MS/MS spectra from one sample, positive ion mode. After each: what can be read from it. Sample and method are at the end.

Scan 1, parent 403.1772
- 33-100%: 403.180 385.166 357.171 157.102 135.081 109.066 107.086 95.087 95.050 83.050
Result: Likely formula C22H26O7 ([M+H]+, ion C22H27O7+). RT = 6.4 min.
Peak formulas, by exact mass: 403.180 C22H27O7+ precursor; 385.166 C22H25O6+ (loss of H2O); 357.171 C21H25O5+ (loss of CH2O2); 157.102 C12H13+; 109.066 C7H9O+; 107.086 C8H11+; 95.087 C7H11+; 95.050 C6H7O+; 83.050 C5H7O+

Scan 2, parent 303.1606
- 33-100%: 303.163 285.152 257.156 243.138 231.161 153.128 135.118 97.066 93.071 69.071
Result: Composition C18H23O4+; not identified further. RT = 6.6 min.
Peak formulas, by exact mass: 303.163 C18H23O4+ precursor; 285.152 C18H21O3+ (loss of H2O); 257.156 C17H21O2+ (loss of CH2O2); 243.138 C16H19O2+ (loss of C2H4O2); 153.128 C10H17O+; 135.118 C10H15+; 97.066 C6H9O+; 93.071 C7H9+; 69.071 C5H9+

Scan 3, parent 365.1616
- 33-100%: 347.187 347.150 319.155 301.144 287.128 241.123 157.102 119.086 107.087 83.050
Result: Likely formula C19H24O7 ([M+H]+, ion C19H25O7+). RT = 6.5 min.
Peak formulas, by exact mass: 347.150 C19H23O6+ (loss of H2O); 319.155 C18H23O5+ (loss of CH2O2); 301.144 C18H21O4+ (loss of CH2O2 + H2O); 287.128 C17H19O4+ (loss of C2H6O3); 241.123 C16H17O2+; 157.102 C12H13+; 119.086 C9H11+; 107.087 C8H11+; 83.050 C5H7O+

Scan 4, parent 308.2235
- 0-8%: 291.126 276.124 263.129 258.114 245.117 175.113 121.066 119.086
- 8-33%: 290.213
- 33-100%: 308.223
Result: Composition C18H30NO3+; not identified further. RT = 6.4 min.
Peak formulas, by exact mass: 308.223 C18H30NO3+ precursor; 290.213 C18H28NO2+ (loss of H2O); 175.113 C12H15O+; 121.066 C8H9O+; 119.086 C9H11+

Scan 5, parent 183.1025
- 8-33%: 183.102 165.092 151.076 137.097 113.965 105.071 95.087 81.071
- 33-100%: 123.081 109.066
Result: Composition C10H15O3+; not identified further. RT = 7.2 min.
Peak formulas, by exact mass: 183.102 C10H15O3+ precursor; 165.092 C10H13O2+ (loss of H2O); 151.076 C9H11O2+ (loss of CH4O); 137.097 C9H13O+ (loss of CH2O2); 109.066 C7H9O+ (loss of C3H6O2); 105.071 C8H9+ (loss of C2H6O3); 95.087 C7H11+ (loss of C3H4O3); 81.071 C6H9+

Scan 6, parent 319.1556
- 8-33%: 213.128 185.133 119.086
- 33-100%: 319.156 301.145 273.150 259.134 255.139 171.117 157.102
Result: Composition C18H23O5+; not identified further. RT = 7.2 min.
Peak formulas, by exact mass: 319.156 C18H23O5+ precursor; 301.145 C18H21O4+ (loss of H2O); 273.150 C17H21O3+ (loss of CH2O2); 259.134 C16H19O3+ (loss of C2H4O2); 255.139 C17H19O2+ (loss of CH2O2 + H2O); 213.128 C15H17O+; 185.133 C14H17+; 171.117 C13H15+; 157.102 C12H13+; 119.086 C9H11+

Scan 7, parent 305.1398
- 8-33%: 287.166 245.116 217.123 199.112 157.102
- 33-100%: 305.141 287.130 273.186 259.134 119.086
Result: Composition C17H21O5+; not identified further. RT = 6.4 min.
Peak formulas, by exact mass: 305.141 C17H21O5+ precursor; 287.130 C17H19O4+ (loss of H2O); 259.134 C16H19O3+ (loss of CH2O2); 217.123 C14H17O2+ (loss of C3H4O3); 199.112 C14H15O+; 157.102 C12H13+; 119.086 C9H11+

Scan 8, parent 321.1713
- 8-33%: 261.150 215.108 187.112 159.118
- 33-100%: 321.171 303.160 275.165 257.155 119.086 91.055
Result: Composition C18H25O5+; not identified further. RT = 7.2 min.
Peak formulas, by exact mass: 321.171 C18H25O5+ precursor; 303.160 C18H23O4+ (loss of H2O); 275.165 C17H23O3+ (loss of CH2O2); 261.150 C16H21O3+ (loss of C2H4O2); 257.155 C17H21O2+ (loss of CH2O2 + H2O); 215.108 C14H15O2+; 187.112 C13H15O+; 159.118 C12H15+; 119.086 C9H11+; 91.055 C7H7+

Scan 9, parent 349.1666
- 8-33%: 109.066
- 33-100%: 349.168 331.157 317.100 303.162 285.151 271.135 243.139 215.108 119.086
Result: Composition C19H25O6+; not identified further. RT = 6.7 min.
Peak formulas, by exact mass: 349.168 C19H25O6+ precursor; 331.157 C19H23O5+ (loss of H2O); 303.162 C18H23O4+ (loss of CH2O2); 285.151 C18H21O3+ (loss of CH2O2 + H2O); 271.135 C17H19O3+ (loss of C2H6O3); 243.139 C16H19O2+; 215.108 C14H15O2+; 119.086 C9H11+; 109.066 C7H9O+

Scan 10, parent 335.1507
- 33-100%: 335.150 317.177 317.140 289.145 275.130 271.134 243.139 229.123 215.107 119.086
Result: Composition C18H23O6+; not identified further. RT = 7.0 min.
Peak formulas, by exact mass: 335.150 C18H23O6+ precursor; 317.140 C18H21O5+ (loss of H2O); 289.145 C17H21O4+ (loss of CH2O2); 275.130 C16H19O4+ (loss of C2H4O2); 271.134 C17H19O3+ (loss of CH2O2 + H2O); 243.139 C16H19O2+ (loss of C2H4O4); 229.123 C15H17O2+; 215.107 C14H15O2+; 119.086 C9H11+

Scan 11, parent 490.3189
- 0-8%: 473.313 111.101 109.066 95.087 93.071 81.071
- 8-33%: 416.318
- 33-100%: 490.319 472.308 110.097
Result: Composition C28H44NO6+; not identified further. RT = 6.9 min.
Peak formulas, by exact mass: 490.319 C28H44NO6+ precursor; 472.308 C28H42NO5+ (loss of H2O); 416.318 C26H42NO3+ (loss of C2H2O3); 110.097 C7H12N+; 109.066 C7H9O+; 95.087 C7H11+; 93.071 C7H9+; 81.071 C6H9+

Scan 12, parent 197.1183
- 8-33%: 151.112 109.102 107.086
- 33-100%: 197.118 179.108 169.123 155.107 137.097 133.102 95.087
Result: Composition C11H17O3+; not identified further. RT = 6.8 min.
Peak formulas, by exact mass: 197.118 C11H17O3+ precursor; 179.108 C11H15O2+ (loss of H2O); 169.123 C10H17O2+ (loss of CO); 155.107 C9H15O2+ (loss of C2H2O); 151.112 C10H15O+ (loss of CH2O2); 137.097 C9H13O+ (loss of C2H4O2); 109.102 C8H13+ (loss of C3H4O3); 107.086 C8H11+ (loss of C3H6O3); 95.087 C7H11+

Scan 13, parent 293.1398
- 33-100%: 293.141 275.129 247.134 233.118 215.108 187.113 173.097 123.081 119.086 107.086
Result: Likely formula C16H20O5 ([M+H]+, ion C16H21O5+). RT = 7.2 min.
Peak formulas, by exact mass: 293.141 C16H21O5+ precursor; 275.129 C16H19O4+ (loss of H2O); 247.134 C15H19O3+ (loss of CH2O2); 233.118 C14H17O3+ (loss of C2H4O2); 215.108 C14H15O2+ (loss of C2H6O3); 187.113 C13H15O+; 173.097 C12H13O+; 119.086 C9H11+; 107.086 C8H11+

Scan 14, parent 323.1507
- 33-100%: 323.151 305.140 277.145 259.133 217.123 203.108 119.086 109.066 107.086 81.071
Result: Likely formula C17H22O6 ([M+H]+, ion C17H23O6+). RT = 6.9 min.
Peak formulas, by exact mass: 323.151 C17H23O6+ precursor; 305.140 C17H21O5+ (loss of H2O); 277.145 C16H21O4+ (loss of CH2O2); 259.133 C16H19O3+ (loss of CH2O2 + H2O); 217.123 C14H17O2+; 203.108 C13H15O2+; 119.086 C9H11+; 109.066 C7H9O+; 107.086 C8H11+; 81.071 C6H9+

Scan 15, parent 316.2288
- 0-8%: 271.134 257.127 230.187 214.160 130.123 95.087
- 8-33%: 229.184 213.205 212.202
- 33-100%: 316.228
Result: Composition C20H30NO2+; not identified further. RT = 6.6 min.
Peak formulas, by exact mass: 316.228 C20H30NO2+ precursor; 229.184 C16H23N+•; 214.160 C15H20N+; 212.202 C13H26NO+; 130.123 C7H16NO+; 95.087 C7H11+

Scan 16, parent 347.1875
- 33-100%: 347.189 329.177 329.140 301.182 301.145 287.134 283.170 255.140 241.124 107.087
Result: Composition C20H27O5+; not identified further. RT = 6.9 min.
Peak formulas, by exact mass: 347.189 C20H27O5+ precursor; 329.177 C20H25O4+ (loss of H2O); 301.182 C19H25O3+ (loss of CH2O2); 301.145 C18H21O4+ (loss of C2H6O); 283.170 C19H23O2+ (loss of CH2O2 + H2O); 255.140 C17H19O2+ (loss of C3H8O3); 241.124 C16H17O2+; 107.087 C8H11+

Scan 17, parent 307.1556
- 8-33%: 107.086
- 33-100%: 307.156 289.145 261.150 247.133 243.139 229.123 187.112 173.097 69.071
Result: Likely formula C17H22O5 ([M+H]+, ion C17H23O5+). RT = 7.0 min.
Peak formulas, by exact mass: 307.156 C17H23O5+ precursor; 289.145 C17H21O4+ (loss of H2O); 261.150 C16H21O3+ (loss of CH2O2); 247.133 C15H19O3+ (loss of C2H4O2); 243.139 C16H19O2+ (loss of CH2O2 + H2O); 229.123 C15H17O2+ (loss of C2H6O3); 187.112 C13H15O+; 173.097 C12H13O+; 107.086 C8H11+; 69.071 C5H9+

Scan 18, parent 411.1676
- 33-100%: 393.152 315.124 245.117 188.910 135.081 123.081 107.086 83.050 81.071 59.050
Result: Likely formula C20H26O9 ([M+H]+, ion C20H27O9+). RT = 6.4 min.
Peak formulas, by exact mass: 315.124 C18H19O5+ (loss of C2H8O4); 107.086 C8H11+; 83.050 C5H7O+; 81.071 C6H9+; 59.050 C3H7O+

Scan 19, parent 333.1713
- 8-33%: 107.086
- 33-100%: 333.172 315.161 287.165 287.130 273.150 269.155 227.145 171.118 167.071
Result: Composition C19H25O5+; not identified further. RT = 7.2 min.
Peak formulas, by exact mass: 333.172 C19H25O5+ precursor; 315.161 C19H23O4+ (loss of H2O); 287.165 C18H23O3+ (loss of CH2O2); 287.130 C17H19O4+ (loss of C2H6O); 273.150 C17H21O3+ (loss of C2H4O2); 269.155 C18H21O2+ (loss of CH2O2 + H2O); 227.145 C16H19O+; 171.118 C13H15+; 167.071 C9H11O3+; 107.086 C8H11+

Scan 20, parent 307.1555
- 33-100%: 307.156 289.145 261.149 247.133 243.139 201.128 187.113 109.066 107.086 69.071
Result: Likely formula C17H22O5 ([M+H]+, ion C17H23O5+). RT = 7.2 min.
Peak formulas, by exact mass: 307.156 C17H23O5+ precursor; 289.145 C17H21O4+ (loss of H2O); 261.149 C16H21O3+ (loss of CH2O2); 247.133 C15H19O3+ (loss of C2H4O2); 243.139 C16H19O2+ (loss of CH2O2 + H2O); 201.128 C14H17O+; 187.113 C13H15O+; 109.066 C7H9O+; 107.086 C8H11+; 69.071 C5H9+

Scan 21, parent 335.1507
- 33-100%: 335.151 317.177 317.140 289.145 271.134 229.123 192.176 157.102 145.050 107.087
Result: Composition C18H23O6+; not identified further. RT = 6.8 min.
Peak formulas, by exact mass: 335.151 C18H23O6+ precursor; 317.140 C18H21O5+ (loss of H2O); 289.145 C17H21O4+ (loss of CH2O2); 271.134 C17H19O3+ (loss of CH2O2 + H2O); 229.123 C15H17O2+; 157.102 C12H13+; 145.050 C6H9O4+; 107.087 C8H11+

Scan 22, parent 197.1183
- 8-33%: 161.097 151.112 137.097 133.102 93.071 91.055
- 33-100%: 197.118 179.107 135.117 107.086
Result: Neutral formula C11H16O3 ([M+H]+); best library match Loliolide, SMILES CC1(C)CC(O)CC2(C)OC(=O)C=C12. (Organoheterocyclic compounds / Benzofurans). RT = 6.4 min.
Peak formulas, by exact mass: 197.118 C11H17O3+ precursor; 179.107 C11H15O2+ (loss of H2O); 161.097 C11H13O+ (loss of 2 H2O); 151.112 C10H15O+ (loss of CH2O2); 137.097 C9H13O+ (loss of C2H4O2); 135.117 C10H15+ (loss of CH2O3); 107.086 C8H11+ (loss of C3H6O3); 93.071 C7H9+; 91.055 C7H7+

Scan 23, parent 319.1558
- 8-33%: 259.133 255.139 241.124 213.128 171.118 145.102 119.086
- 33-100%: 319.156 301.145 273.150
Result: Composition C18H23O5+; not identified further. RT = 6.8 min.
Peak formulas, by exact mass: 319.156 C18H23O5+ precursor; 301.145 C18H21O4+ (loss of H2O); 273.150 C17H21O3+ (loss of CH2O2); 259.133 C16H19O3+ (loss of C2H4O2); 255.139 C17H19O2+ (loss of CH2O2 + H2O); 241.124 C16H17O2+ (loss of C2H6O3); 213.128 C15H17O+; 171.118 C13H15+; 145.102 C11H13+; 119.086 C9H11+

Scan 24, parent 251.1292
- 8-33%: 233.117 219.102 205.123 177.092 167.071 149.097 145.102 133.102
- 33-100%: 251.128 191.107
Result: Composition C14H19O4+; not identified further. RT = 6.4 min.
Peak formulas, by exact mass: 251.128 C14H19O4+ precursor; 233.117 C14H17O3+ (loss of H2O); 219.102 C13H15O3+ (loss of CH4O); 205.123 C13H17O2+ (loss of CH2O2); 191.107 C12H15O2+ (loss of C2H4O2); 177.092 C11H13O2+ (loss of C3H6O2); 167.071 C9H11O3+ (loss of C5H8O); 149.097 C10H13O+; 145.102 C11H13+

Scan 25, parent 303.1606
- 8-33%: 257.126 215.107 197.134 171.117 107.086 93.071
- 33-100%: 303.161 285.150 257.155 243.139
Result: Composition C18H23O4+; not identified further. RT = 7.0 min.
Peak formulas, by exact mass: 303.161 C18H23O4+ precursor; 285.150 C18H21O3+ (loss of H2O); 257.155 C17H21O2+ (loss of CH2O2); 243.139 C16H19O2+ (loss of C2H4O2); 215.107 C14H15O2+ (loss of C4H8O2); 197.134 C15H17+; 171.117 C13H15+; 107.086 C8H11+; 93.071 C7H9+

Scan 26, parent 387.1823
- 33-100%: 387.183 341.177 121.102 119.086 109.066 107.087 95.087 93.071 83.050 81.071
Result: Composition C22H27O6+; not identified further. RT = 6.9 min.
Peak formulas, by exact mass: 387.183 C22H27O6+ precursor; 341.177 C21H25O4+ (loss of CH2O2); 119.086 C9H11+; 109.066 C7H9O+; 107.087 C8H11+; 95.087 C7H11+; 93.071 C7H9+; 83.050 C5H7O+; 81.071 C6H9+

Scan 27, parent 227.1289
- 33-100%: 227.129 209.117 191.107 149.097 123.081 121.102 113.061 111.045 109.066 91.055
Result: Likely formula C12H18O4 ([M+H]+, ion C12H19O4+). RT = 6.6 min.
Peak formulas, by exact mass: 227.129 C12H19O4+ precursor; 209.117 C12H17O3+ (loss of H2O); 191.107 C12H15O2+ (loss of 2 H2O); 149.097 C10H13O+ (loss of C2H6O3); 113.061 C6H9O2+; 111.045 C6H7O2+; 109.066 C7H9O+; 91.055 C7H7+

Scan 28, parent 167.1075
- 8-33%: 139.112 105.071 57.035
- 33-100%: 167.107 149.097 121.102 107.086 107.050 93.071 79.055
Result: Likely formula C10H14O2 ([M+H]+, ion C10H15O2+). RT = 7.0 min.
Peak formulas, by exact mass: 167.107 C10H15O2+ precursor; 149.097 C10H13O+ (loss of H2O); 139.112 C9H15O+ (loss of CO); 107.086 C8H11+ (loss of C2H4O2); 107.050 C7H7O+ (loss of C3H8O); 105.071 C8H9+ (loss of C2H6O2); 93.071 C7H9+ (loss of C3H6O2); 79.055 C6H7+ (loss of C4H8O2); 57.035 C3H5O+

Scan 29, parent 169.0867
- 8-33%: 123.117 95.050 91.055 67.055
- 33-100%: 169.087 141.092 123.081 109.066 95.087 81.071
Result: Composition C9H13O3+; not identified further. RT = 7.2 min.
Peak formulas, by exact mass: 169.087 C9H13O3+ precursor; 141.092 C8H13O2+ (loss of CO); 109.066 C7H9O+ (loss of C2H4O2); 95.087 C7H11+ (loss of C2H2O3); 95.050 C6H7O+ (loss of C3H6O2); 91.055 C7H7+ (loss of C2H6O3); 81.071 C6H9+ (loss of C3H4O3); 67.055 C5H7+
Structure candidates, most likely first: 4,7-dioxononanoic acid, CCC(=O)CCC(=O)CCC(=O)O as [M+H-H2O]+ 7%; Epoxyoxophorone, CC1(C)CC(=O)C2OC2(C)C1=O as [M+H]+ 4%; not listed 89%

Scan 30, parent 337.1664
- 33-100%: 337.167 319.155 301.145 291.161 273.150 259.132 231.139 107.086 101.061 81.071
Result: Likely formula C18H24O6 ([M+H]+, ion C18H25O6+). RT = 7.0 min.
Peak formulas, by exact mass: 337.167 C18H25O6+ precursor; 319.155 C18H23O5+ (loss of H2O); 301.145 C18H21O4+ (loss of 2 H2O); 291.161 C17H23O4+ (loss of CH2O2); 273.150 C17H21O3+ (loss of CH2O2 + H2O); 231.139 C15H19O2+; 107.086 C8H11+; 101.061 C5H9O2+; 81.071 C6H9+

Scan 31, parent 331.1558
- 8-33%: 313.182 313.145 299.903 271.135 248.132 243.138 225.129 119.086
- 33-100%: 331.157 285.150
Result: Composition C19H23O5+; not identified further. RT = 6.7 min.
Peak formulas, by exact mass: 331.157 C19H23O5+ precursor; 313.145 C19H21O4+ (loss of H2O); 285.150 C18H21O3+ (loss of CH2O2); 271.135 C17H19O3+ (loss of C2H4O2); 243.138 C16H19O2+ (loss of C3H4O3); 225.129 C16H17O+; 119.086 C9H11+

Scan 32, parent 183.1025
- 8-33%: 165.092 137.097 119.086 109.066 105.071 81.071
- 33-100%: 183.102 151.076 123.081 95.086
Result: Composition C10H15O3+; not identified further. RT = 6.7 min.
Peak formulas, by exact mass: 183.102 C10H15O3+ precursor; 165.092 C10H13O2+ (loss of H2O); 151.076 C9H11O2+ (loss of CH4O); 137.097 C9H13O+ (loss of CH2O2); 119.086 C9H11+ (loss of CH2O2 + H2O); 109.066 C7H9O+ (loss of C3H6O2); 105.071 C8H9+ (loss of C2H6O3); 95.086 C7H11+ (loss of C3H4O3); 81.071 C6H9+

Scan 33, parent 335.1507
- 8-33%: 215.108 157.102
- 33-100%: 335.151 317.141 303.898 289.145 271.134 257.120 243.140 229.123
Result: Composition C18H23O6+; not identified further. RT = 6.4 min.
Peak formulas, by exact mass: 335.151 C18H23O6+ precursor; 317.141 C18H21O5+ (loss of H2O); 289.145 C17H21O4+ (loss of CH2O2); 271.134 C17H19O3+ (loss of CH2O2 + H2O); 257.120 C16H17O3+ (loss of C2H6O3); 243.140 C16H19O2+ (loss of C2H4O4); 229.123 C15H17O2+; 215.108 C14H15O2+; 157.102 C12H13+

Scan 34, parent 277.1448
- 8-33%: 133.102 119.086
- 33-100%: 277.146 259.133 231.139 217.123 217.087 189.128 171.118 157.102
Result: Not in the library, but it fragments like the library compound (CC(C(=O)O)=C1CCC2(C)CCC(=O)C(C)C2C1=O) offset by +12.0000 = +C. (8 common, 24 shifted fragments) That gives C16H20O4 ([M+H]+). Treat the relationship as a lead only. RT = 7.1 min.
Peak formulas, by exact mass: 277.146 C16H21O4+ precursor; 259.133 C16H19O3+ (loss of H2O); 231.139 C15H19O2+ (loss of CH2O2); 217.123 C14H17O2+ (loss of C2H4O2); 189.128 C13H17O+ (loss of C3H4O3); 171.118 C13H15+; 157.102 C12H13+; 119.086 C9H11+

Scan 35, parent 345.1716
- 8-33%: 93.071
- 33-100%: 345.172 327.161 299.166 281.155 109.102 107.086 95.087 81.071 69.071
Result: Composition C20H25O5+; not identified further. RT = 6.9 min.
Peak formulas, by exact mass: 345.172 C20H25O5+ precursor; 327.161 C20H23O4+ (loss of H2O); 299.166 C19H23O3+ (loss of CH2O2); 281.155 C19H21O2+ (loss of CH2O2 + H2O); 109.102 C8H13+; 107.086 C8H11+; 95.087 C7H11+; 93.071 C7H9+; 81.071 C6H9+; 69.071 C5H9+

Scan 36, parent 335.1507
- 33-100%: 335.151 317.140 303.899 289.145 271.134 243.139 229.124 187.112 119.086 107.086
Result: Likely formula C18H22O6 ([M+H]+, ion C18H23O6+). RT = 6.6 min.
Peak formulas, by exact mass: 335.151 C18H23O6+ precursor; 317.140 C18H21O5+ (loss of H2O); 289.145 C17H21O4+ (loss of CH2O2); 271.134 C17H19O3+ (loss of CH2O2 + H2O); 243.139 C16H19O2+ (loss of C2H4O4); 229.124 C15H17O2+; 187.112 C13H15O+; 119.086 C9H11+; 107.086 C8H11+

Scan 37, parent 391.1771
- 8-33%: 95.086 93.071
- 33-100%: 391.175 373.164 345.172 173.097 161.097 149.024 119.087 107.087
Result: Likely formula C21H26O7 ([M+H]+, ion C21H27O7+). Likely class: Prenol lipids. RT = 7.2 min.
Peak formulas, by exact mass: 391.175 C21H27O7+ precursor; 345.172 C20H25O5+ (loss of CH2O2); 173.097 C12H13O+; 161.097 C11H13O+; 149.024 C8H5O3+; 119.087 C9H11+; 107.087 C8H11+; 95.086 C7H11+; 93.071 C7H9+

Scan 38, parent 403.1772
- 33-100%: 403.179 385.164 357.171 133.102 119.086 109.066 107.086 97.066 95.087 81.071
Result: Composition C22H27O7+; not identified further. RT = 6.8 min.
Peak formulas, by exact mass: 403.179 C22H27O7+ precursor; 357.171 C21H25O5+ (loss of CH2O2); 119.086 C9H11+; 109.066 C7H9O+; 107.086 C8H11+; 97.066 C6H9O+; 95.087 C7H11+; 81.071 C6H9+

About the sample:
Source given for the study: environmental samples
Material: algae extract 45% in marine DOM
Method: laboratory 12
Extract: PPL solid-phase extraction
Data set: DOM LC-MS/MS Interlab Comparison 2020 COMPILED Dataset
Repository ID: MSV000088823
